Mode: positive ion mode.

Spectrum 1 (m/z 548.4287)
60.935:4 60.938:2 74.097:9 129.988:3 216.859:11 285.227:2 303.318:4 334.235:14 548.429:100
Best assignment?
Likely formula C31H59NO5 ([M+Na]+, ion C31H59NNaO5+). Another ion of the same compound would help confirm this. Observed at 12.5 min.
Assigned peaks: 74.097 = C4H12N+; 334.235 = C18H33NNaO3+; 548.429 = precursor

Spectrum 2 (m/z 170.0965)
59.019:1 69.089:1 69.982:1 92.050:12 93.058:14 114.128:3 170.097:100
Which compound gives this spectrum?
The ion is C12H12N+. Class: Benzene and substituted derivatives. Observed at 12.5 min.
Assigned peaks: 92.050 = C6H6N+ (C6H6 lost); 93.058 = C6H7N+•; 170.097 = precursor

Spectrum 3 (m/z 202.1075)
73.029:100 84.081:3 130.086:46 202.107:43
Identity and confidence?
The ion is C9H16NO4+. Class: Carboxylic acids and derivatives. Observed at 12.1 min.
Assigned peaks: 73.029 = C3H5O2+; 130.086 = C6H12NO2+ (C3H4O2 lost); 202.107 = precursor

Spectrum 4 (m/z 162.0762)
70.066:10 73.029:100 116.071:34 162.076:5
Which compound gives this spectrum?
The ion is C6H12NO4+. Observed at 12.4 min.
Assigned peaks: 70.066 = C4H8N+ (C2H4O4 lost); 73.029 = C3H5O2+ (C3H7NO2 lost); 116.071 = C5H10NO2+ (CH2O2 lost); 162.076 = precursor

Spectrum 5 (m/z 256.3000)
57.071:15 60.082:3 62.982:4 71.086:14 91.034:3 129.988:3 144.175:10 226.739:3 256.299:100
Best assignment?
The ion is C17H38N+. Observed at 12.1 min.
Assigned peaks: 57.071 = C4H9+; 60.082 = C3H10N+; 71.086 = C5H11+; 144.175 = C9H22N+; 256.299 = precursor

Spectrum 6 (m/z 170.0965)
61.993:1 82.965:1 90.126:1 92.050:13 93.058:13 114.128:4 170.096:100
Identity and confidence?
The ion is C12H12N+. Class: Benzene and substituted derivatives. Observed at 12.2 min.
Assigned peaks: 92.050 = C6H6N+ (C6H6 lost); 93.058 = C6H7N+•; 170.096 = precursor

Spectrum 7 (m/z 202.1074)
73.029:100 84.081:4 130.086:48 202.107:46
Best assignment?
The ion is C9H16NO4+. Observed at 12.3 min.
Assigned peaks: 73.029 = C3H5O2+; 130.086 = C6H12NO2+ (C3H4O2 lost); 202.107 = precursor

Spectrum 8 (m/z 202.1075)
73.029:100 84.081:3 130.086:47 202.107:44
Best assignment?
The ion is C9H16NO4+. Observed at 12.6 min.
Assigned peaks: 73.029 = C3H5O2+; 130.086 = C6H12NO2+ (C3H4O2 lost); 202.107 = precursor

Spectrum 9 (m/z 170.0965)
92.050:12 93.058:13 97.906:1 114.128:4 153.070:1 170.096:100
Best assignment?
The ion is C12H12N+. Class: Benzene and substituted derivatives. Observed at 12.1 min.
Assigned peaks: 92.050 = C6H6N+ (C6H6 lost); 93.058 = C6H7N+•; 153.070 = C12H9+ (NH3 lost); 170.096 = precursor

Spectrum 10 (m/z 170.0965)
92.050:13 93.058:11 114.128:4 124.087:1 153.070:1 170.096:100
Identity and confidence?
The ion is C12H12N+. Observed at 12.4 min.
Assigned peaks: 92.050 = C6H6N+ (C6H6 lost); 93.058 = C6H7N+•; 153.070 = C12H9+ (NH3 lost); 170.096 = precursor

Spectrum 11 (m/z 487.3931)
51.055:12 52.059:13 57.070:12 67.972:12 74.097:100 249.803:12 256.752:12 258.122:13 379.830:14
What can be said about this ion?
No annotation. Observed at 12.1 min.

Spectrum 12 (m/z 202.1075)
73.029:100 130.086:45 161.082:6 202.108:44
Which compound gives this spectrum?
The ion is C9H16NO4+. Observed at 12.5 min.
Assigned peaks: 73.029 = C3H5O2+; 130.086 = C6H12NO2+ (C3H4O2 lost); 202.108 = precursor

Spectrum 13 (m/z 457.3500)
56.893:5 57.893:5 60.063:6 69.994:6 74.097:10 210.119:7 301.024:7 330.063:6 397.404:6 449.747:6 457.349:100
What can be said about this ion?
No confident match or formula. Observed at 12.6 min.

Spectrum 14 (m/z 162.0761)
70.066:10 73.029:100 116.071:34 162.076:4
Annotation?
The ion is C6H12NO4+. Observed at 12.2 min.
Assigned peaks: 70.066 = C4H8N+ (C2H4O4 lost); 73.029 = C3H5O2+ (C3H7NO2 lost); 116.071 = C5H10NO2+ (CH2O2 lost); 162.076 = precursor

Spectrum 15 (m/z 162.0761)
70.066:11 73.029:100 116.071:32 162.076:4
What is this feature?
The ion is C6H12NO4+. Observed at 12.5 min.
Assigned peaks: 70.066 = C4H8N+ (C2H4O4 lost); 73.029 = C3H5O2+ (C3H7NO2 lost); 116.071 = C5H10NO2+ (CH2O2 lost); 162.076 = precursor

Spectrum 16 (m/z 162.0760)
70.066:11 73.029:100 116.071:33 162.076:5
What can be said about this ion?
The ion is C6H12NO4+. Observed at 12.3 min.
Assigned peaks: 70.066 = C4H8N+ (C2H4O4 lost); 73.029 = C3H5O2+ (C3H7NO2 lost); 116.071 = C5H10NO2+ (CH2O2 lost); 162.076 = precursor

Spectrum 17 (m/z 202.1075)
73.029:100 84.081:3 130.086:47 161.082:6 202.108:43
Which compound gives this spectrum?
The ion is C9H16NO4+. Observed at 12.0 min.
Assigned peaks: 73.029 = C3H5O2+; 130.086 = C6H12NO2+ (C3H4O2 lost); 202.108 = precursor

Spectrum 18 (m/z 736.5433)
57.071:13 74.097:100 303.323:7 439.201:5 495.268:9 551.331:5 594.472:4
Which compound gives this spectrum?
Unassigned. Observed at 12.1 min.

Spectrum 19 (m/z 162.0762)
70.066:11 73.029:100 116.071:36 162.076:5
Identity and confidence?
The ion is C6H12NO4+. Observed at 12.1 min.
Assigned peaks: 70.066 = C4H8N+ (C2H4O4 lost); 73.029 = C3H5O2+ (C3H7NO2 lost); 116.071 = C5H10NO2+ (CH2O2 lost); 162.076 = precursor

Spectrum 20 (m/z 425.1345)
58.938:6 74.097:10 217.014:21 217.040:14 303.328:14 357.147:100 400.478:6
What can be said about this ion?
Unassigned. Observed at 12.2 min.

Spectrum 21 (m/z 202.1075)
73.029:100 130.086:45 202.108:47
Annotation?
The ion is C9H16NO4+. Observed at 12.4 min.
Assigned peaks: 73.029 = C3H5O2+; 130.086 = C6H12NO2+ (C3H4O2 lost); 202.108 = precursor

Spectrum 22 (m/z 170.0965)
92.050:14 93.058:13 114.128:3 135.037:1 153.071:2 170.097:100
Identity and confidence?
The ion is C12H12N+. Class: Benzene and substituted derivatives. Observed at 12.3 min.
Assigned peaks: 92.050 = C6H6N+ (C6H6 lost); 93.058 = C6H7N+•; 153.071 = C12H9+ (NH3 lost); 170.097 = precursor

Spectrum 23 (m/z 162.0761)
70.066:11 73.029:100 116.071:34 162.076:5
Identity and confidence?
The ion is C6H12NO4+. Observed at 12.1 min.
Assigned peaks: 70.066 = C4H8N+ (C2H4O4 lost); 73.029 = C3H5O2+ (C3H7NO2 lost); 116.071 = C5H10NO2+ (CH2O2 lost); 162.076 = precursor

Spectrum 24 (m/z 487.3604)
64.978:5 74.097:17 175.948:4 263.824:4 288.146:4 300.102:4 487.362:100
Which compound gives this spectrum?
Not annotated. Observed at 12.3 min.

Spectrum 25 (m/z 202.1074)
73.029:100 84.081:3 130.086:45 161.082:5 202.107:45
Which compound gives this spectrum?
The ion is C9H16NO4+. Class: Carboxylic acids and derivatives. Observed at 12.2 min.
Assigned peaks: 73.029 = C3H5O2+; 130.086 = C6H12NO2+ (C3H4O2 lost); 202.107 = precursor

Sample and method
Source given for the study: environmental samples
Acquired on: Q Exactive HF
Preparation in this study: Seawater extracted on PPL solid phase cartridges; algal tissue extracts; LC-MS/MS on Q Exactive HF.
Study design: Non-targeted LC-MS/MS of dissolved organic matter from kelp forest seawater (solid phase extracts) and of algal extracts from two sites. Water was sampled at benthos and mid-water positions along a series of numbered positions.
Setting: kelp forest site 1
Water position: Mid_water
Material: seawater dissolved organic matter
Extract: PPL solid phase extraction
Dataset: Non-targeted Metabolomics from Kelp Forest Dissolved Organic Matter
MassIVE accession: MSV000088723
